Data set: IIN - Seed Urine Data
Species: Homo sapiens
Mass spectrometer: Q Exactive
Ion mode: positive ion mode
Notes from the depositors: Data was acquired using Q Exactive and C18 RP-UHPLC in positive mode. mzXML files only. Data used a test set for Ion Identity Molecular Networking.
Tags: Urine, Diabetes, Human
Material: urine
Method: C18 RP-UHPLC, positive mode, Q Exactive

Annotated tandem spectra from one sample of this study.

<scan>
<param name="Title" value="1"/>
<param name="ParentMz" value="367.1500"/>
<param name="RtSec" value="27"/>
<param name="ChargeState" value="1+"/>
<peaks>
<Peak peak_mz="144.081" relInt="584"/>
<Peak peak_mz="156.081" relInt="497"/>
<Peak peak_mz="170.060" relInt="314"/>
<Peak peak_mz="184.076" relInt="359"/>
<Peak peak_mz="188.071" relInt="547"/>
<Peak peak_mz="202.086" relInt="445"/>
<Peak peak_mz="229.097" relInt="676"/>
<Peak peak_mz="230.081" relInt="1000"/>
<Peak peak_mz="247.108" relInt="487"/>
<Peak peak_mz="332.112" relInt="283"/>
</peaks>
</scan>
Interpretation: Level 3: C17H22N2O7 | [M+H]+ | 1-beta-D-Glucopyranosyl-L-tryptophan or isomer | NC(Cc1cn(C2OC(CO)C(O)C(O)C2O)c2ccccc12)C(=O)O. Belongs to Nucleoside and nucleotide analogues.
Assigned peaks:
144.081: C10H10N+
156.081: C11H10N+
170.060: C11H8NO+
184.076: C12H10NO+
188.071: C11H10NO2+
202.086: C12H12NO2+
229.097: C13H13N2O2+
230.081: C13H12NO3+
332.112: C17H18NO6+ (loss of H2O + NH3)

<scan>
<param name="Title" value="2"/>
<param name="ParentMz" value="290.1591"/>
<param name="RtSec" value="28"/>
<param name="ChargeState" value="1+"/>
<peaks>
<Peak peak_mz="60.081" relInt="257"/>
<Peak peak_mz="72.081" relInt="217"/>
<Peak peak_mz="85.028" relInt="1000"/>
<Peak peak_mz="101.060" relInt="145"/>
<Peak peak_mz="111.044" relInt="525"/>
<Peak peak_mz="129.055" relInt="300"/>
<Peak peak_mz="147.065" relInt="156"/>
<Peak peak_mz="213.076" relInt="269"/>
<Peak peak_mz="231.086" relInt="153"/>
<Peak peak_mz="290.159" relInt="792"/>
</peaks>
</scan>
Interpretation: CAR 6:1;O2, C13H23NO6, [M+H]+; acylcarnitine by its class-specific fragments.
Assigned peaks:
60.081: C3H10N+
72.081: C4H10N+
85.028: C4H5O2+
101.060: C5H9O2+
111.044: C6H7O2+
129.055: C6H9O3+
147.065: C6H11O4+
213.076: C10H13O5+ (loss of C3H11NO)
231.086: C10H15O6+ (loss of C3H9N)
290.159: C13H24NO6+ precursor

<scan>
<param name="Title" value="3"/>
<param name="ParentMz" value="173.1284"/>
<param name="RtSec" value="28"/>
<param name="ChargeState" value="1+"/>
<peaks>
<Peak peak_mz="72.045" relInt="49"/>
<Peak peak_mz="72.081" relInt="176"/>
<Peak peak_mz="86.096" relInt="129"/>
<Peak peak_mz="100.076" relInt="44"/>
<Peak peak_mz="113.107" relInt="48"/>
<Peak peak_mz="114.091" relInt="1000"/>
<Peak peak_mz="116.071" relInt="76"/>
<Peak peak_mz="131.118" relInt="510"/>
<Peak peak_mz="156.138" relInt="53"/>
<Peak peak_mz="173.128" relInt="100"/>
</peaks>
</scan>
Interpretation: Level 2: N-(4-acetamidobutyl)acetamide | C8H16N2O2 | [M+H]+ | CC(=O)NCCCCNC(C)=O. Class: Carboxylic acids and derivatives.
Assigned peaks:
72.045: C3H6NO+
72.081: C4H10N+
86.096: C5H12N+ (loss of C3H5NO2)
113.107: C6H13N2+ (loss of C2H4O2)
114.091: C6H12NO+ (*CCCCNC(C)=O)
116.071: C5H10NO2+ (loss of C3H7N)
131.118: C6H15N2O+ (loss of C2H2O)
173.128: C8H17N2O2+ precursor

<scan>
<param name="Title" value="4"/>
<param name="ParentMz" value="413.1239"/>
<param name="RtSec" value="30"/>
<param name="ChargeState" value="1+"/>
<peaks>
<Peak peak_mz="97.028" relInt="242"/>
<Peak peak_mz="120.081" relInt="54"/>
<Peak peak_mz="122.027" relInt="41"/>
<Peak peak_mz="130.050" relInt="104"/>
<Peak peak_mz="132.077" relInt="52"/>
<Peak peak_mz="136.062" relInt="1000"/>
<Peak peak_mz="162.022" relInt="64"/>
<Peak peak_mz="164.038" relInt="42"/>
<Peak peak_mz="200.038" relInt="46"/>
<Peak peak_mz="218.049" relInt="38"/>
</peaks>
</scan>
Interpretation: Likely formula C15H20N6O6S ([M+H]+, ion C15H21N6O6S+). Likely class: 5'-deoxyribonucleosides. Confidence 0.99.
Assigned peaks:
97.028: C5H5O2+
120.081: C8H10N+
122.027: C3H8NO2S+
130.050: C5H8NO3+
132.077: C4H10N3O2+
136.062: C5H6N5+
162.022: C5H8NO3S+
164.038: C5H10NO3S+
200.038: C8H10NO3S+
Chance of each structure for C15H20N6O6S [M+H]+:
22% CC(=O)NC(CSCC1OC(n2cnc3c(N)ncnc32)C(O)C1O)C(=O)O (in silico)
78% other

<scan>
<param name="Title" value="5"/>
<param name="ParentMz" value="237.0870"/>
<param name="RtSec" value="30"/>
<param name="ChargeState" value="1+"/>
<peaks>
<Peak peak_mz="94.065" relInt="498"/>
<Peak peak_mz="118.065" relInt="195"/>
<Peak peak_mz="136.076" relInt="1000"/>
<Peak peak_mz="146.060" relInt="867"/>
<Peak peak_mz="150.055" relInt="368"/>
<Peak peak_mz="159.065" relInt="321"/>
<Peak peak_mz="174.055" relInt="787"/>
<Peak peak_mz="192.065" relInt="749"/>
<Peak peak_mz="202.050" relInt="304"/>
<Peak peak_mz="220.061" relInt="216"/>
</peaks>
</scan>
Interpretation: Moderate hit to Formylkynurenine, NC(CC(=O)c1ccccc1NC=O)C(=O)O; C11H12N2O4 as [M+H]+. The formula is firmer than the structure. Class: Organic oxygen compounds > Organooxygen compounds.
Assigned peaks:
94.065: C6H8N+
118.065: C8H8N+
136.076: C8H10NO+
146.060: C9H8NO+ (loss of C2H5NO3)
150.055: C8H8NO2+ (loss of C3H5NO2)
174.055: C10H8NO2+ (loss of CH5NO2)
192.065: C10H10NO3+ (loss of CH3NO)
202.050: C11H8NO3+ (loss of H2O + NH3)
220.061: C11H10NO4+ (loss of NH3)

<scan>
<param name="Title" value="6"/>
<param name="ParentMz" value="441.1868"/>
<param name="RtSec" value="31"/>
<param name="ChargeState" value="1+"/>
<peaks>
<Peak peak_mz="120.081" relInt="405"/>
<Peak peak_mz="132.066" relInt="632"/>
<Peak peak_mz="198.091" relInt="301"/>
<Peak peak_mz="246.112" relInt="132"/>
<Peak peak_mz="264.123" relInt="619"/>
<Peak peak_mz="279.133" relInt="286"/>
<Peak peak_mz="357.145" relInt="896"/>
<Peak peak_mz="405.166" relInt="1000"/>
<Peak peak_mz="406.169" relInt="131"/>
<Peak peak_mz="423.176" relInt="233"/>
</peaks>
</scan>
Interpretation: Likely formula C20H28N2O9 ([M+H]+, ion C20H29N2O9+). Likely class: Carboxylic acids and derivatives. Confidence 0.99.
Assigned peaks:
120.081: C8H10N+
132.066: C5H10NO3+
198.091: C13H12NO+
246.112: C14H16NO3+
264.123: C14H18NO4+
279.133: C14H19N2O4+
357.145: C19H21N2O5+ (loss of CH8O4)
405.166: C20H25N2O7+ (loss of 2 H2O)
423.176: C20H27N2O8+ (loss of H2O)
Chance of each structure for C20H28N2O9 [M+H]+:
19% O=C(CNC(Cc1ccccc1)C(=O)N1CC(O)CC1C(=O)O)C(O)C(O)C(O)CO (in silico)
81% other

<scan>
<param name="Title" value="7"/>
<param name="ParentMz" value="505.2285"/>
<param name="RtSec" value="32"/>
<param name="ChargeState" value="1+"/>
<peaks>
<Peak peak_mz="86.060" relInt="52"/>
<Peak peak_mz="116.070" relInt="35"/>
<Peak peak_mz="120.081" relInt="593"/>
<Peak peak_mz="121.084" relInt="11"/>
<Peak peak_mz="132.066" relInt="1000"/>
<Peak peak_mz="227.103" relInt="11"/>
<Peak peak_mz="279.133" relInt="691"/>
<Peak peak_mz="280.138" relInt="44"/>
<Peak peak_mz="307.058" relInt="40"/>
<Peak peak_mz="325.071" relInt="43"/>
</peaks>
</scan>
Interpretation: Likely formula C24H32N4O8 ([M+H]+, ion C24H33N4O8+). Likely class: Carboxylic acids and derivatives. Confidence 1.00.
Assigned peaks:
86.060: C4H8NO+
120.081: C8H10N+
132.066: C5H10NO3+
279.133: C14H19N2O4+
Chance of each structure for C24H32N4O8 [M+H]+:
10% O=C(O)CCC(NC(=O)C1CCCN1)C(=O)NC(Cc1ccccc1)C(=O)N1CC(O)CC1C(=O)O (in silico)
90% other

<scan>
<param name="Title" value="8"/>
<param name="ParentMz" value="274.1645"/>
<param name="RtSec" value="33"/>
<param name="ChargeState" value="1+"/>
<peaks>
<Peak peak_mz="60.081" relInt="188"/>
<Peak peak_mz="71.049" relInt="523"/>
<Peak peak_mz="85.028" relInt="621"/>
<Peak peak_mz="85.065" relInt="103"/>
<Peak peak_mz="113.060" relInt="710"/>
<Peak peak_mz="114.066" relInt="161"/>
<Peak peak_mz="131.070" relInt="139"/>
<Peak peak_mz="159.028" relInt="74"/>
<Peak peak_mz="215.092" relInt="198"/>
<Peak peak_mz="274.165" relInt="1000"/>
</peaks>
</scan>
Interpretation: Fragments are those of a acylcarnitine. Mass fits CAR 6:1;O, C13H23NO5, as [M+H]+.
Assigned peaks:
60.081: C3H10N+
71.049: C4H7O+
85.028: C4H5O2+
85.065: C5H9O+
113.060: C6H9O2+
131.070: C6H11O3+
159.028: C6H7O5+
215.092: C10H15O5+ (loss of C3H9N)
274.165: C13H24NO5+ precursor

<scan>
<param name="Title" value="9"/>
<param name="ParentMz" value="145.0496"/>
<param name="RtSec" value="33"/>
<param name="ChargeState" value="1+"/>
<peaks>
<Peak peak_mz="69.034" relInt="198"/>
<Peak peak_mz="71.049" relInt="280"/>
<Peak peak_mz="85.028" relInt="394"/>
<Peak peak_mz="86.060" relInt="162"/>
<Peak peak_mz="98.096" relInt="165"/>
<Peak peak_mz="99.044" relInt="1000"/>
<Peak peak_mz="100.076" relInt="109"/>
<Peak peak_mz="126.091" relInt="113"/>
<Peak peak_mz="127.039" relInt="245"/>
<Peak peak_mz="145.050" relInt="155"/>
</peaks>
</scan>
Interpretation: The ion is C6H9O4+. Confidence 1.00.
Assigned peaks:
69.034: C4H5O+ (loss of C2H4O3)
71.049: C4H7O+ (loss of C2H2O3)
85.028: C4H5O2+ (loss of C2H4O2)
99.044: C5H7O2+ (loss of CH2O2)
127.039: C6H7O3+ (loss of H2O)
145.050: C6H9O4+ precursor

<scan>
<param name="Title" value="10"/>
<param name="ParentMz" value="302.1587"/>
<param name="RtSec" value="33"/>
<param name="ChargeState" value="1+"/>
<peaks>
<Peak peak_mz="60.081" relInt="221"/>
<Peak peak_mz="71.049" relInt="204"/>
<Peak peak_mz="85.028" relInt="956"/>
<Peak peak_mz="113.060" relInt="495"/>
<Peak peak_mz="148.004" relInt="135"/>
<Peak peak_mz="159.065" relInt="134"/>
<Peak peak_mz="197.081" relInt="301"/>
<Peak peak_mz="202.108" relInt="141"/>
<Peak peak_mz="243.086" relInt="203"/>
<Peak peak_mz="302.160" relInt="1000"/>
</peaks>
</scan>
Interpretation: Level 3: CAR 7:2;O2 | C14H23NO6 | [M+H]+.
Assigned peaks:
60.081: C3H10N+
71.049: C4H7O+
85.028: C4H5O2+
113.060: C6H9O2+
159.065: C7H11O4+
197.081: C10H13O4+
202.108: C9H16NO4+
243.086: C11H15O6+ (loss of C3H9N)
302.160: C14H24NO6+ precursor

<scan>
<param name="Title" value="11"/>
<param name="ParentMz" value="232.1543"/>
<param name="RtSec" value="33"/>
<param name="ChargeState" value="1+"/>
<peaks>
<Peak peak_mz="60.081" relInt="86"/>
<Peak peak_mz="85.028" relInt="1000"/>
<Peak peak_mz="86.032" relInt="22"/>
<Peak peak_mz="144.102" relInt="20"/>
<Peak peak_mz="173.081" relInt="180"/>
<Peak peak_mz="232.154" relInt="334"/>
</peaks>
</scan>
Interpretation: CAR 4:0, C11H21NO4, [M+H]+; acylcarnitine by its class-specific fragments.
Assigned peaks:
60.081: C3H10N+
85.028: C4H5O2+
173.081: C8H13O4+ (loss of C3H9N)
232.154: C11H22NO4+ precursor

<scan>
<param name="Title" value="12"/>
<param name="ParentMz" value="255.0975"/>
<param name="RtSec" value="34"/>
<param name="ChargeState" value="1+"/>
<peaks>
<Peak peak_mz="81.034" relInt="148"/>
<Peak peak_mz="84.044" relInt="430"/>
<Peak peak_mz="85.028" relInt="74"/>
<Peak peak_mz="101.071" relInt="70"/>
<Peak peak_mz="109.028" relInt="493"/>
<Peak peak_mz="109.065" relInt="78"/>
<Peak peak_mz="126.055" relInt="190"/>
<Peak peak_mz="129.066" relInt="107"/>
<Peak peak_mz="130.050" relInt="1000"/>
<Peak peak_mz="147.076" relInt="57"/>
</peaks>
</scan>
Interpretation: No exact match. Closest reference: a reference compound, CC=CC=CC(=O)NC(CCC(N)=O)C(=O)O ([M+H]+ 241.1183), shifted by +13.9793 (+O -H2). Likely C11H14N2O5, observed as [M+H]+. Reads as CH2 oxidized to a carbonyl. The link is tentative.
Assigned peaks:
81.034: C5H5O+
84.044: C4H6NO+
85.028: C4H5O2+
101.071: C4H9N2O+
109.028: C6H5O2+
109.065: C7H9O+
126.055: C6H8NO2+
129.066: C5H9N2O2+
130.050: C5H8NO3+
147.076: C5H11N2O3+

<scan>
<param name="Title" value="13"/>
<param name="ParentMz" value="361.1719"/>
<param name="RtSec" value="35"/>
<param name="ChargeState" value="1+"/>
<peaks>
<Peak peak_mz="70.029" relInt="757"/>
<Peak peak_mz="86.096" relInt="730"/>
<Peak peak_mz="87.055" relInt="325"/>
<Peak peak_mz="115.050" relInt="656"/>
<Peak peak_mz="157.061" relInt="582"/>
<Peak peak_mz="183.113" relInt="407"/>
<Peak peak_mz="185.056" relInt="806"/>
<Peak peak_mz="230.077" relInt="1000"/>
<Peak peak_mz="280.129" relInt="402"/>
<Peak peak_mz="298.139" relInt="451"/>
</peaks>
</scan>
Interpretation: Likely formula C14H24N4O7 ([M+H]+, ion C14H25N4O7+). Confidence 0.97.
Assigned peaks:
70.029: C3H4NO+
86.096: C5H12N+
87.055: C3H7N2O+
115.050: C4H7N2O2+
157.061: C6H9N2O3+
183.113: C9H15N2O2+
185.056: C7H9N2O4+
230.077: C8H12N3O5+
280.129: C13H18N3O4+ (loss of CH7NO3)
298.139: C13H20N3O5+ (loss of CH5NO2)

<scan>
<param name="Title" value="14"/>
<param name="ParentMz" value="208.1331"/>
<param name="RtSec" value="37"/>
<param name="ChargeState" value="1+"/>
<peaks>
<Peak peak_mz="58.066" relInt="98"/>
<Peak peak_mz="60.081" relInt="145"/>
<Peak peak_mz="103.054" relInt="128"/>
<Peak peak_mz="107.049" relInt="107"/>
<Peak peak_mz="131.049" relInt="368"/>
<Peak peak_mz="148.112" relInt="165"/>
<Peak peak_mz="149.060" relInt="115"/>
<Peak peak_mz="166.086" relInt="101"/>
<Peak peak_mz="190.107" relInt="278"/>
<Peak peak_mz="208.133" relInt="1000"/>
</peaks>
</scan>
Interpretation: The ion is C12H18NO2+. Confidence 0.99.
Assigned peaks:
58.066: C3H8N+
60.081: C3H10N+
103.054: C8H7+
107.049: C7H7O+
131.049: C9H7O+ (loss of C3H11NO)
148.112: C10H14N+ (loss of C2H4O2)
149.060: C9H9O2+ (loss of C3H9N)
166.086: C9H12NO2+ (loss of C3H6)
208.133: C12H18NO2+ precursor

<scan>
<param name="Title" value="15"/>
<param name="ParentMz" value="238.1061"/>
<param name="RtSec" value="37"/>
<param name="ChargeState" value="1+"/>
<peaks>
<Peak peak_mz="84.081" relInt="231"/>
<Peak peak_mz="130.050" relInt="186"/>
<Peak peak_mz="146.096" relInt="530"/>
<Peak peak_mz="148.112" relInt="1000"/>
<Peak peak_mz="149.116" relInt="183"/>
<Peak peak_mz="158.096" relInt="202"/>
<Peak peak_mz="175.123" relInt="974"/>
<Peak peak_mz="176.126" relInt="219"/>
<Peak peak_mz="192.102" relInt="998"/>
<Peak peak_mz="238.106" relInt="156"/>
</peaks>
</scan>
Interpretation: Likely formula C12H15NO4 ([M+H]+, ion C12H16NO4+). Likely class: Carboxylic acids and derivatives. Confidence 0.92.
Assigned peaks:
84.081: C5H10N+
130.050: C5H8NO3+
146.096: C10H12N+ (loss of C2H4O4)
148.112: C10H14N+ (loss of C2H2O4)
158.096: C11H12N+ (loss of CH4O4)
192.102: C11H14NO2+ (loss of CH2O2)
238.106: C12H16NO4+ precursor

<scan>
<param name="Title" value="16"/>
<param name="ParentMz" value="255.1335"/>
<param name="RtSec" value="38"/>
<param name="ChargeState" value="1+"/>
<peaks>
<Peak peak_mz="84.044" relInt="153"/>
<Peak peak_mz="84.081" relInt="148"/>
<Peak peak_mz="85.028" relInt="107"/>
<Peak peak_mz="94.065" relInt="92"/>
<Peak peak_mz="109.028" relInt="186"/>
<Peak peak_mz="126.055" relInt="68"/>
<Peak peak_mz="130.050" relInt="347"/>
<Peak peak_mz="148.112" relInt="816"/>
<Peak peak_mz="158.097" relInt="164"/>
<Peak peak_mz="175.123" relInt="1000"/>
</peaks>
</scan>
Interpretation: Likely formula C12H18N2O4 ([M+H]+, ion C12H19N2O4+). Likely class: Carboxylic acids and derivatives. Confidence 0.96.
Assigned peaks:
84.044: C4H6NO+
84.081: C5H10N+
85.028: C4H5O2+
94.065: C6H8N+
109.028: C6H5O2+
126.055: C6H8NO2+
130.050: C5H8NO3+
148.112: C10H14N+
158.097: C11H12N+ (loss of CH7NO4)
175.123: C11H15N2+ (loss of CH4O4)
Chance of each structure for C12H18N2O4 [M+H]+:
21% pyrraline, NC(CCCCn1c(C=O)ccc1CO)C(=O)O
3% CCC=CC=CC(=O)NC(CCC(N)=O)C(=O)O (in silico)
76% other

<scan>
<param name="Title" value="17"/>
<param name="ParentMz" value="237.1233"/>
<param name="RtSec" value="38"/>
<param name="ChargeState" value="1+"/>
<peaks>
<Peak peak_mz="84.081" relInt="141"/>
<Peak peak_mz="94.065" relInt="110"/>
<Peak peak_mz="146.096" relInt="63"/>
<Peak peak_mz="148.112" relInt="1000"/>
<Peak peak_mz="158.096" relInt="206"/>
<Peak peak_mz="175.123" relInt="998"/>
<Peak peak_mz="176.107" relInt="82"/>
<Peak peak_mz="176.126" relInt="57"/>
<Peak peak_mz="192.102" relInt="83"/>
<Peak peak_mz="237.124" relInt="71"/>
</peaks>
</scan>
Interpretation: The ion is C12H17N2O3+. Confidence 1.00.
Assigned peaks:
84.081: C5H10N+
94.065: C6H8N+
146.096: C10H12N+ (loss of C2H5NO3)
148.112: C10H14N+ (loss of C2H3NO3)
158.096: C11H12N+ (loss of CH5NO3)
175.123: C11H15N2+ (loss of CH2O3)
176.107: C11H14NO+ (loss of CH3NO2)
192.102: C11H14NO2+ (loss of CH3NO)
237.124: C12H17N2O3+ precursor
Chance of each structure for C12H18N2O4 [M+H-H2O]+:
25% pyrraline, NC(CCCCn1c(C=O)ccc1CO)C(=O)O
75% other

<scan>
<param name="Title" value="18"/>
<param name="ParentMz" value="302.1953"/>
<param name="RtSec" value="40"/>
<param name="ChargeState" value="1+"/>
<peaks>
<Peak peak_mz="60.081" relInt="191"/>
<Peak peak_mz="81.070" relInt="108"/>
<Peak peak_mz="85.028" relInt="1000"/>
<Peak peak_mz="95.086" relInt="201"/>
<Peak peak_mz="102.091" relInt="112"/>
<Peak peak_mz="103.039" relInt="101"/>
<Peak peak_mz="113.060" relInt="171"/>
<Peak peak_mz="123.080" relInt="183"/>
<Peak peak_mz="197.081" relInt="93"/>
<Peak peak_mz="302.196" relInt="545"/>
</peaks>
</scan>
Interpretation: CAR 8:1;O, C15H27NO5, [M+H]+; acylcarnitine by its class-specific fragments.
Assigned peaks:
60.081: C3H10N+
81.070: C6H9+
85.028: C4H5O2+
95.086: C7H11+
102.091: C5H12NO+
103.039: C4H7O3+
113.060: C6H9O2+
123.080: C8H11O+
302.196: C15H28NO5+ precursor

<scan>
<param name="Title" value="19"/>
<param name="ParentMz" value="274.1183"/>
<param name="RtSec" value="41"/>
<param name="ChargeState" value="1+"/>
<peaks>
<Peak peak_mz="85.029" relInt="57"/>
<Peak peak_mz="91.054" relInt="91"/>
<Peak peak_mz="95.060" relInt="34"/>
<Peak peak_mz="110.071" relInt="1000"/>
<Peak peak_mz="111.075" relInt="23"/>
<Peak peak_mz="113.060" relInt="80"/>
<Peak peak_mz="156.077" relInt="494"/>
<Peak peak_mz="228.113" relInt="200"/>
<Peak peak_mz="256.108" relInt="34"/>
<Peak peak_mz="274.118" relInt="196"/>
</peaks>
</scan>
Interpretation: [M+H]+ of C14H15N3O3; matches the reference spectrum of O=C(Cc1ccccc1)NC(Cc1cnc[nH]1)C(=O)O.
Assigned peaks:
91.054: C7H7+ benzyl/tropylium
95.060: C5H7N2+
110.071: C5H8N3+ histidine immonium
156.077: C6H10N3O2+ (*NC(Cc1cnc[nH]1)C(=O)O)
228.113: C13H14N3O+ (loss of CH2O2)
256.108: C14H14N3O2+ (loss of H2O)
274.118: C14H16N3O3+ precursor

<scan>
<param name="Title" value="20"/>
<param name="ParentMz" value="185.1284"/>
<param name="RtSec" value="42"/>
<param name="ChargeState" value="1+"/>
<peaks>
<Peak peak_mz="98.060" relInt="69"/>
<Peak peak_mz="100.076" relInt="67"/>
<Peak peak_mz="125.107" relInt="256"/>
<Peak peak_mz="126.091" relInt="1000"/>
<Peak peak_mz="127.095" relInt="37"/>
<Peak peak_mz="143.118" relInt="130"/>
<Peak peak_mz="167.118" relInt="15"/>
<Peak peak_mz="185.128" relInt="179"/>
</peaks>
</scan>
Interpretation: The ion is C9H17N2O2+. Confidence 1.00.
Assigned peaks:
98.060: C5H8NO+ (loss of C4H9NO)
100.076: C5H10NO+ (loss of C4H7NO)
125.107: C7H13N2+ (loss of C2H4O2)
126.091: C7H12NO+ (loss of C2H5NO)
143.118: C7H15N2O+ (loss of C2H2O)
185.128: C9H17N2O2+ precursor

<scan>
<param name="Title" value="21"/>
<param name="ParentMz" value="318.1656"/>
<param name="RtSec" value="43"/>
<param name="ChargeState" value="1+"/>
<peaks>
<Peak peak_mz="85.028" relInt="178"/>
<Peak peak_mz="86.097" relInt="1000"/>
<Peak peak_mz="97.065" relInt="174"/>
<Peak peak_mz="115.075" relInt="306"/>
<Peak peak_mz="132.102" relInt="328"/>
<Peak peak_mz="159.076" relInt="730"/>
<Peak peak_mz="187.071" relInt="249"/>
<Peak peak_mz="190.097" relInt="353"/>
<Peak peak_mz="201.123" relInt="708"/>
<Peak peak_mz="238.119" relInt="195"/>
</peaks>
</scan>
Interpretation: Likely formula C13H23N3O6 ([M+H]+, ion C13H24N3O6+). Confidence 0.93.
Assigned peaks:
85.028: C4H5O2+
86.097: C5H12N+
97.065: C6H9O+
115.075: C6H11O2+
132.102: C6H14NO2+
159.076: C6H11N2O3+
187.071: C7H11N2O4+
190.097: C10H12N3O+
201.123: C9H17N2O3+
238.119: C11H16N3O3+ (loss of C2H8O3)

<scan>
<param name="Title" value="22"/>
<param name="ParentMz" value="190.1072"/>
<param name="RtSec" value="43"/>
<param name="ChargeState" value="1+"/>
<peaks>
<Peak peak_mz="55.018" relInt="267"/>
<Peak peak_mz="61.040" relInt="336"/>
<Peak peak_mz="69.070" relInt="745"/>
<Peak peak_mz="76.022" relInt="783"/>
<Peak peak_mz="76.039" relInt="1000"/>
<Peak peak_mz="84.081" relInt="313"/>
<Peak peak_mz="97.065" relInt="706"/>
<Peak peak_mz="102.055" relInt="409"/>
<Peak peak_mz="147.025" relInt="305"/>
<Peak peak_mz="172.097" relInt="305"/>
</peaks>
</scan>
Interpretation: The ion is C8H16NO4+. Likely class: Carboxylic acids and derivatives. Confidence 1.00.
Assigned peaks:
55.018: C3H3O+
69.070: C5H9+
76.039: C2H6NO2+
84.081: C5H10N+
97.065: C6H9O+ (loss of C2H7NO3)
102.055: C4H8NO2+ (loss of C4H8O2)
172.097: C8H14NO3+ (loss of H2O)

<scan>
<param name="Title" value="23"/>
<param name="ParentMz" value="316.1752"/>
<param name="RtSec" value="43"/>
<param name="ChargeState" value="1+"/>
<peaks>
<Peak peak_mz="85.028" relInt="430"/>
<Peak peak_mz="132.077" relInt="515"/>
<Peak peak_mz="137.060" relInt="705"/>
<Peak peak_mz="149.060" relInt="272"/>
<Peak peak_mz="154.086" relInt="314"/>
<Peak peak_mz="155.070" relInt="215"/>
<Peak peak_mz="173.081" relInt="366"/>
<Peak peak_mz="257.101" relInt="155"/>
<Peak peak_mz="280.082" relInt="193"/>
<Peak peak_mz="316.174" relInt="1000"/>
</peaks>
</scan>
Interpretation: Lipid: CAR 8:2;O2 (C15H25NO6, [M+H]+).
Assigned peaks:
85.028: C4H5O2+
137.060: C8H9O2+
149.060: C9H9O2+
154.086: C8H12NO2+
155.070: C8H11O3+
173.081: C8H13O4+
257.101: C12H17O6+ (loss of C3H9N)
316.174: C15H26NO6+ precursor

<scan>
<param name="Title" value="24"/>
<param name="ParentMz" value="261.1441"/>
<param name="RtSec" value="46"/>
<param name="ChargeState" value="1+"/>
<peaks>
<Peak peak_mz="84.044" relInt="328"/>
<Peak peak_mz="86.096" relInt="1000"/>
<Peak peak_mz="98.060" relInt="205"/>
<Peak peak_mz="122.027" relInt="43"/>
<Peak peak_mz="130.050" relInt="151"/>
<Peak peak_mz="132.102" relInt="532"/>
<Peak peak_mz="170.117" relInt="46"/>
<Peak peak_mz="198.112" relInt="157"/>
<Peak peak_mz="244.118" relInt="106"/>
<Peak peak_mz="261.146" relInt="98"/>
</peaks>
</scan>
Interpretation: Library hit: gamma-Glutamylleucine; C11H20N2O5; [M+H]+; CC(C)CC(NC(=O)CCC(N)C(=O)O)C(=O)O. No standard was run, so an isomer is possible. (Organic acids and derivatives / Carboxylic acids and derivatives).
Assigned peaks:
84.044: C4H6NO+
86.096: C5H12N+
130.050: C5H8NO3+
132.102: C6H14NO2+
170.117: C9H16NO2+ (loss of C2H5NO3)
198.112: C10H16NO3+ (loss of CH5NO2)
244.118: C11H18NO5+ (loss of NH3)
261.146: C11H21N2O5+ precursor

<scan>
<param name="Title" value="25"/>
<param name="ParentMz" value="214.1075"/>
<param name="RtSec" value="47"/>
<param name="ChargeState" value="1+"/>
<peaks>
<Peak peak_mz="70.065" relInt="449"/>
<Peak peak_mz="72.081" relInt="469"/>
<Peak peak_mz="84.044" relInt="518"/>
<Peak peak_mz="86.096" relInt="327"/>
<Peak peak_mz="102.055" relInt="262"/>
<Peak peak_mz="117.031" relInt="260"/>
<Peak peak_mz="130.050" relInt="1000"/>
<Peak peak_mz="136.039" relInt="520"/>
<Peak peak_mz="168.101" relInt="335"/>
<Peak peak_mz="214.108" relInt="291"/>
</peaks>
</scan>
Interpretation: Likely formula C10H15NO4 ([M+H]+, ion C10H16NO4+). Confidence 0.84.
Assigned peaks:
70.065: C4H8N+
72.081: C4H10N+
84.044: C4H6NO+
86.096: C5H12N+
102.055: C4H8NO2+
130.050: C5H8NO3+ (loss of C5H8O)
136.039: C7H6NO2+ (loss of C3H10O2)
168.101: C9H14NO2+ (loss of CH2O2)
214.108: C10H16NO4+ precursor

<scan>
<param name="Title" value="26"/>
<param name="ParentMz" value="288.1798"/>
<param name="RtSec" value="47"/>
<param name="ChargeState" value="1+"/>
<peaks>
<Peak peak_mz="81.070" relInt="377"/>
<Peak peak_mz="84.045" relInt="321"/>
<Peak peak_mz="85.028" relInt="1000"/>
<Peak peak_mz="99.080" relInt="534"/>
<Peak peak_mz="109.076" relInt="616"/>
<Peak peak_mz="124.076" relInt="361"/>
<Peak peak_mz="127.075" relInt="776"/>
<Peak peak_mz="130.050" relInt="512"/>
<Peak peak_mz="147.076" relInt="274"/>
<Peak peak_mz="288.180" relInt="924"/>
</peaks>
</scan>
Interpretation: [M+H]+ of CAR 7:1;O, C14H25NO5 (rule-based lipid annotation).
Assigned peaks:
81.070: C6H9+
84.045: C4H6NO+
85.028: C4H5O2+
99.080: C6H11O+
124.076: C7H10NO+
127.075: C7H11O2+
130.050: C5H8NO3+
288.180: C14H26NO5+ precursor

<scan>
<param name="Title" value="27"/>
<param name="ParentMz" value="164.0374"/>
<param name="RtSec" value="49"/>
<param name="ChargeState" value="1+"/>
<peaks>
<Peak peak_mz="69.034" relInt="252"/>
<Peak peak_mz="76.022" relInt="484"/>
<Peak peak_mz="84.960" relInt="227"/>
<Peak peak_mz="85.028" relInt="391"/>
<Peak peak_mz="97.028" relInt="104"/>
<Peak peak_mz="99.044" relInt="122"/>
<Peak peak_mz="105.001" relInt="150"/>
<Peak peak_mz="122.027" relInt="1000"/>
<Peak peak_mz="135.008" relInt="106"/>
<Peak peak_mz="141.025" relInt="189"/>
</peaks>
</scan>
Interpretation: The ion is C5H10NO3S+. Confidence 1.00.
Assigned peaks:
69.034: C4H5O+ (loss of CH5NO2S)
76.022: C2H6NS+ (loss of C3H4O3)
85.028: C4H5O2+ (loss of CH5NOS)
97.028: C5H5O2+ (loss of H5NOS)
99.044: C5H7O2+ (loss of H3NOS)
105.001: C3H5O2S+ (loss of C2H5NO)
122.027: C3H8NO2S+ (loss of C2H2O)

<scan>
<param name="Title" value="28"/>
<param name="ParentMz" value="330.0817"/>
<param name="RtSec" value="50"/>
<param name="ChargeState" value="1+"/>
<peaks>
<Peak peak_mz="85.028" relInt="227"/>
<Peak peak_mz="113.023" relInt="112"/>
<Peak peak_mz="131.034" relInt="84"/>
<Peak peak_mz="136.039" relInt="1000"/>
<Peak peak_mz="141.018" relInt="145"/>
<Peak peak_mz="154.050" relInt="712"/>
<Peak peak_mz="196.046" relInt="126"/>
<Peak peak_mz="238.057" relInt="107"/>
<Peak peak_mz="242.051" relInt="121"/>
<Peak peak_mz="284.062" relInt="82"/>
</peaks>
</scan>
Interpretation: Likely formula C13H15NO9 ([M+H]+, ion C13H16NO9+). Likely class: Organooxygen compounds. Confidence 0.94.
Assigned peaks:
85.028: C4H5O2+
113.023: C5H5O3+
131.034: C5H7O4+
136.039: C7H6NO2+
141.018: C6H5O4+
154.050: C7H8NO3+
196.046: C5H10NO7+
238.057: C7H12NO8+ (loss of C6H4O)
242.051: C6H12NO9+ (loss of C7H4)

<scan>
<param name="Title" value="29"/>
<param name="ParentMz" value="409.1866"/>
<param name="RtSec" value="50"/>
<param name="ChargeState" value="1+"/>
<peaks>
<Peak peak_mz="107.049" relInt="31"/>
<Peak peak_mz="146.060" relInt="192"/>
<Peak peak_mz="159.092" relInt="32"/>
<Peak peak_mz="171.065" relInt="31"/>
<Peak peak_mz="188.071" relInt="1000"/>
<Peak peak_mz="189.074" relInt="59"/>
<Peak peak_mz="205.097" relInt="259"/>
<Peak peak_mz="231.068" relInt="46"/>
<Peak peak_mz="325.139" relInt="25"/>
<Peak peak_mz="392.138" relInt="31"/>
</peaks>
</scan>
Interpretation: The ion is C22H25N4O4+. Likely class: Indoles and derivatives. Confidence 0.99.
Assigned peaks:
146.060: C9H8NO+
188.071: C11H10NO2+
205.097: C11H13N2O2+
Chance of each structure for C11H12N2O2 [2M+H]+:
30% Tryptophan, NC(Cc1c[nH]c2ccccc12)C(=O)O
70% other

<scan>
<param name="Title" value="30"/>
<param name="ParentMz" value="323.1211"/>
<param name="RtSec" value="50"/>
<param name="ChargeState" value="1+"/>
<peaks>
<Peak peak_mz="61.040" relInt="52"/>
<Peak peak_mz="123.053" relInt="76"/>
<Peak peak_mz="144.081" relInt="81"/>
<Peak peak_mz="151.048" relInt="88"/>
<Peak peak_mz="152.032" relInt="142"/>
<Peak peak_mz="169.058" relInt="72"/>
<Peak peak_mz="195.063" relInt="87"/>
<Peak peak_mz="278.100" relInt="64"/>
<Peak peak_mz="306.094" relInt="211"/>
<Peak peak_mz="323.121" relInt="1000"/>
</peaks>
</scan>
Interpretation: Likely formula C13H20N2O6 ([M+Na]+, ion C13H20N2NaO6+). Likely class: Carboxylic acids and derivatives. Confidence 0.96.
Assigned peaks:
123.053: C4H8N2NaO+
144.081: C10H10N+
151.048: C5H8N2NaO2+
152.032: C5H7NNaO3+
169.058: C5H10N2NaO3+
195.063: C8H12NaO4+
278.100: C12H17NNaO5+ (loss of CH3NO)
306.094: C13H17NNaO6+ (loss of NH3)
323.121: C13H20N2NaO6+ precursor

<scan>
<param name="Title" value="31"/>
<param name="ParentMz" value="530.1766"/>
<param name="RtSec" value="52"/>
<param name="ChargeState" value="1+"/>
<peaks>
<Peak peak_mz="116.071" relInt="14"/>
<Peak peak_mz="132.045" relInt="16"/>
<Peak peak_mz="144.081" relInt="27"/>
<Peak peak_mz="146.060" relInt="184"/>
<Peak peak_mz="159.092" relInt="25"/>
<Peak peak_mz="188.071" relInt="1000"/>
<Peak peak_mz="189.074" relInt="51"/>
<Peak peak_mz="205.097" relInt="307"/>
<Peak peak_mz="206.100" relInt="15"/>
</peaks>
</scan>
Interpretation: No annotation.

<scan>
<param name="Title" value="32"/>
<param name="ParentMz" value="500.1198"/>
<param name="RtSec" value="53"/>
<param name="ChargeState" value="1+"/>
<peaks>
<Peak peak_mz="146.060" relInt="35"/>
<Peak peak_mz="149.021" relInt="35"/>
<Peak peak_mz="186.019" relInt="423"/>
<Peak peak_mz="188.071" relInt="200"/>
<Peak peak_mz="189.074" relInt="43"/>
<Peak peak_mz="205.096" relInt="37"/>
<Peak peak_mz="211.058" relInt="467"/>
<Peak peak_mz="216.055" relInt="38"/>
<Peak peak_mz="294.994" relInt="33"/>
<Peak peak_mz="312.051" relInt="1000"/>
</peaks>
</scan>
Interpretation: No confident match or formula.

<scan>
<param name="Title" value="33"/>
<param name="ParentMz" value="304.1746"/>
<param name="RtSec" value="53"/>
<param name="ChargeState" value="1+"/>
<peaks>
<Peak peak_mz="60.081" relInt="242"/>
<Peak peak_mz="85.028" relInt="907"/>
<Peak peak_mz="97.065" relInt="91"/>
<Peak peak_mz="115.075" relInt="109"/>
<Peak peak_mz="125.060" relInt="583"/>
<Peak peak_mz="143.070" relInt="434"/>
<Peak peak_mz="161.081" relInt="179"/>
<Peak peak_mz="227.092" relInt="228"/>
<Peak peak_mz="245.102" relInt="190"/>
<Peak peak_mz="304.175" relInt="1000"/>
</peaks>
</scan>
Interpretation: [M+H]+ of CAR 7:1;O2, C14H25NO6 (rule-based lipid annotation).
Assigned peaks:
60.081: C3H10N+
85.028: C4H5O2+
97.065: C6H9O+
115.075: C6H11O2+
125.060: C7H9O2+
143.070: C7H11O3+
161.081: C7H13O4+
227.092: C11H15O5+ (loss of C3H11NO)
245.102: C11H17O6+ (loss of C3H9N)
304.175: C14H26NO6+ precursor

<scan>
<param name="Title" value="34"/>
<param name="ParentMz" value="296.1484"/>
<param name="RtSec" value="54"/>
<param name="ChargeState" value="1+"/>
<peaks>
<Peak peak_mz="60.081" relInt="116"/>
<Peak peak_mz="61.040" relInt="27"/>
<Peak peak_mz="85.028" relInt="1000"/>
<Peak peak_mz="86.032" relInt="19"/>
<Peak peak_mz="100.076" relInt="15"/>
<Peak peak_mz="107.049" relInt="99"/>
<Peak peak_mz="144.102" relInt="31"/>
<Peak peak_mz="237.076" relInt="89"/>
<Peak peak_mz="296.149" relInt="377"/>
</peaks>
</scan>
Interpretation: The ion is C15H22NO5+. Likely class: Fatty Acyls. Confidence 1.00.
Assigned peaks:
60.081: C3H10N+
85.028: C4H5O2+
107.049: C7H7O+
237.076: C12H13O5+ (loss of C3H9N)
296.149: C15H22NO5+ precursor
Chance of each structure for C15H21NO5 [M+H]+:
28% 4-hydroxyphenylacetoylcarnitine, C[N+](C)(C)CC(CC(=O)[O-])OC(=O)Cc1ccc(O)cc1
3% C[N+](C)(C)CC(CC(=O)[O-])OC(=O)Cc1cccc(O)c1 (in silico)
69% other

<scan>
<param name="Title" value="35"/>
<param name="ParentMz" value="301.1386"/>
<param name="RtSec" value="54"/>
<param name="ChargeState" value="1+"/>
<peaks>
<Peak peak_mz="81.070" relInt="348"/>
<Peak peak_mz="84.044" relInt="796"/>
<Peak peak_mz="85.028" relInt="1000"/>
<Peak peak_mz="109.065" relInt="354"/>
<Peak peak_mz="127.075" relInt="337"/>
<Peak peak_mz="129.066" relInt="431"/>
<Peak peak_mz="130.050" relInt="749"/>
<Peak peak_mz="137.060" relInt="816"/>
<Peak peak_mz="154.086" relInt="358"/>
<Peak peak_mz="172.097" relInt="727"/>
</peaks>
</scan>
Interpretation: Likely formula C13H20N2O6 ([M+H]+, ion C13H21N2O6+). Likely class: Carboxylic acids and derivatives. Confidence 0.94.
Assigned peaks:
81.070: C6H9+
84.044: C4H6NO+
85.028: C4H5O2+
109.065: C7H9O+
127.075: C7H11O2+
129.066: C5H9N2O2+
130.050: C5H8NO3+
137.060: C8H9O2+
154.086: C8H12NO2+
172.097: C8H14NO3+

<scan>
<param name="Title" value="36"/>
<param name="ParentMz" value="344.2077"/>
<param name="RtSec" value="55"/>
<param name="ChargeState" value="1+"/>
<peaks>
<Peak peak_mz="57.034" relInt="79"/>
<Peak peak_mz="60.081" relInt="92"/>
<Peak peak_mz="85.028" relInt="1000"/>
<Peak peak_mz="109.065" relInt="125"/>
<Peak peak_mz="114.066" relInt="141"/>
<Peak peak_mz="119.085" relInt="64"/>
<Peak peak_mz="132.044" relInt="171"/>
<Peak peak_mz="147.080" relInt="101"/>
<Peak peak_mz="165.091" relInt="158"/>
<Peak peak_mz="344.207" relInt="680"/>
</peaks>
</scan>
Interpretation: acylcarnitine; CAR 10:2;O2; C17H29NO6; [M+H]+.
Assigned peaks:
57.034: C3H5O+
60.081: C3H10N+
85.028: C4H5O2+
109.065: C7H9O+
119.085: C9H11+
132.044: C8H6NO+
147.080: C10H11O+
165.091: C10H13O2+
344.207: C17H30NO6+ precursor

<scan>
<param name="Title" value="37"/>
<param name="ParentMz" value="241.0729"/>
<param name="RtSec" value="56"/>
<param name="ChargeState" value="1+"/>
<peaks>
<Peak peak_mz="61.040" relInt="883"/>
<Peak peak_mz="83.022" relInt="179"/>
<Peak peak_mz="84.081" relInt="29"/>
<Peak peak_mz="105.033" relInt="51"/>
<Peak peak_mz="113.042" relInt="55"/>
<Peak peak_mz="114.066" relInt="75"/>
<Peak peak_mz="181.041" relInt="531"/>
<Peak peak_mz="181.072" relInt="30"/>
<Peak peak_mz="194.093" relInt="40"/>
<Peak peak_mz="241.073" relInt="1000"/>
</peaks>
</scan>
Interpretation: Not annotated.

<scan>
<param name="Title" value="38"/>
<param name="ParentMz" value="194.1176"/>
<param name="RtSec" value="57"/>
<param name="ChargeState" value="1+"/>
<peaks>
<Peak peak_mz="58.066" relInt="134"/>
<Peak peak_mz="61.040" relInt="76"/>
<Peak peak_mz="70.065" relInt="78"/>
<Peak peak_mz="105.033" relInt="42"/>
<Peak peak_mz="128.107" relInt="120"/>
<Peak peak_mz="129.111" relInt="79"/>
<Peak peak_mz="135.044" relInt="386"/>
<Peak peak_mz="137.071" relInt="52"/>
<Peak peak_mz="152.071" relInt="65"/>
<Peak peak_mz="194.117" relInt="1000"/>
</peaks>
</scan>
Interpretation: The ion is C11H16NO2+. Confidence 0.99.
Assigned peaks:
58.066: C3H8N+
70.065: C4H8N+
105.033: C7H5O+ (loss of C4H11NO)
128.107: C7H14NO+ (loss of C4H2O)
135.044: C8H7O2+ (loss of C3H9N)
152.071: C8H10NO2+ (loss of C3H6)
194.117: C11H16NO2+ precursor
